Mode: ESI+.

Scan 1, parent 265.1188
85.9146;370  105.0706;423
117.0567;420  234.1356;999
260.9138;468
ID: Not annotated. Retention time: 10.9 min.

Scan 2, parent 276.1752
58.0658;246[C3H8N+]  84.0812;240[C5H10N+]
91.0547;132[C7H7+]  191.0870;118
193.1015;117[C15H13+ loss of C5H9N]  205.1007;121[C16H13+ loss of C4H9N]
215.0858;221  216.0931;374[C17H12+•]
229.1007;92  229.8870;244
231.1171;280[C18H15+ loss of C2H7N]  233.1323;65[C18H17+ loss of C2H5N]
252.9026;171  276.1742;999[precursor]
ID: C20H22N+; most likely C20H21N as [M+H]+. No structure assigned. Class: Dibenzocycloheptenes. Estimated probability 0.94. Retention time: 12.1 min.
Structure candidates, most likely first: 30% cyclobenzaprine, CN(C)CCC=C1c2ccccc2C=Cc2ccccc21 as [M+H]+ | 4% E-10-Hydroxyamitriptyline, CN(C)CCC=C1c2ccccc2CC(O)c2ccccc21 as [M+H-H2O]+ | 4% CN(C)CCC=C1C=c2ccccc2=Cc2ccccc21 as [M+H]+ | 62% none of these

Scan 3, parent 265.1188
55.0551;575[C4H7+]  57.0706;895[C4H9+]
67.0551;377[C5H7+]  69.0705;751[C5H9+]
79.0548;500[C6H7+]  81.0704;698[C6H9+]
91.0547;793[C7H7+]  95.0860;999[C7H11+]
100.9059;346  107.0859;367[C8H11+]
109.0646;484[C7H9O+]  109.1013;480[C8H13+]
135.1173;372[C10H15+]  234.1354;706
ID: Ion formula C13H17N2O4+; adduct and structure open. Estimated probability 0.95. Retention time: 9.2 min.

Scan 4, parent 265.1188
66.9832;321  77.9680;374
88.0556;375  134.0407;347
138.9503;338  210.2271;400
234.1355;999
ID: No confident match or formula. Retention time: 11.0 min.

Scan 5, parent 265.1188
79.0550;510[C6H7+]  91.0550;918[C7H7+]
105.0706;999[C8H9+]  192.0890;675[C10H12N2O2+•]
ID: C13H17N2O4+; most likely C13H16N2O4 as [M+H]+. No structure assigned. Estimated probability 0.91. Retention time: 10.0 min.

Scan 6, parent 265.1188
57.0705;999[C4H9+]  67.0549;905[C5H7+]
69.0704;524[C5H9+]  79.0548;443[C6H7+]
81.0703;609[C6H9+]  91.0547;537[C7H7+]
92.0582;493  93.0703;662[C7H9+]
95.0858;613[C7H11+]  99.0443;525[C5H7O2+]
105.0702;605[C8H9+]  107.0859;706[C8H11+]
109.1014;544[C8H13+]  247.1333;484
ID: Ion formula C13H17N2O4+; adduct and structure open. Estimated probability 0.95. Retention time: 8.7 min.

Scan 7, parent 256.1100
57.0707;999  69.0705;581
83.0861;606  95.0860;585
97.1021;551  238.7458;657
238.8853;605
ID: No confident match or formula. Retention time: 8.6 min.

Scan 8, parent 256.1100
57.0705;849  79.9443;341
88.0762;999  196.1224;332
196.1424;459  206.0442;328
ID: No annotation. Retention time: 7.8 min.

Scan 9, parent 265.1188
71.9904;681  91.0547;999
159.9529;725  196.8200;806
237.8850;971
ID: No confident match or formula. Retention time: 11.4 min.

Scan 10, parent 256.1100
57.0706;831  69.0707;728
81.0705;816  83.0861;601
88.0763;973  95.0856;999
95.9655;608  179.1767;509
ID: Not annotated. Retention time: 9.0 min.

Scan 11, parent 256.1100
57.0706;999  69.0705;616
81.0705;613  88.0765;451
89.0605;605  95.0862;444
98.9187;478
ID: Unassigned. Retention time: 9.0 min.

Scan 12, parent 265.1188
57.0705;401[C4H9+]  67.0550;800[C5H7+]
69.0705;970[C5H9+]  81.0707;840[C6H9+]
83.0861;551[C6H11+]  91.0547;671[C7H7+]
93.0705;602[C7H9+]  95.0862;999[C7H11+]
105.0704;456[C8H9+]  109.1018;510[C8H13+]
128.9541;579  135.1167;405[C10H15+]
234.1357;999  247.1330;522
ID: Ion formula C13H17N2O4+; adduct and structure open. Estimated probability 0.95. Retention time: 9.2 min.

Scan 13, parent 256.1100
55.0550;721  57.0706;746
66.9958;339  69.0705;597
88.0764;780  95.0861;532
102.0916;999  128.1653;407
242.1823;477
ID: No annotation. Retention time: 8.7 min.

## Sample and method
MS platform: Q Exactive Plus
Study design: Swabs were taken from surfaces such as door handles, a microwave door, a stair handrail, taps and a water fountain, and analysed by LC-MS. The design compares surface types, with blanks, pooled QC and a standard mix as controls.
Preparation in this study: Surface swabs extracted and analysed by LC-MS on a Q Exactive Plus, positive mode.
Method: positive mode, Q Exactive Plus
Run type: standard
Title: 06242021-swab-project- -run-by
Tags: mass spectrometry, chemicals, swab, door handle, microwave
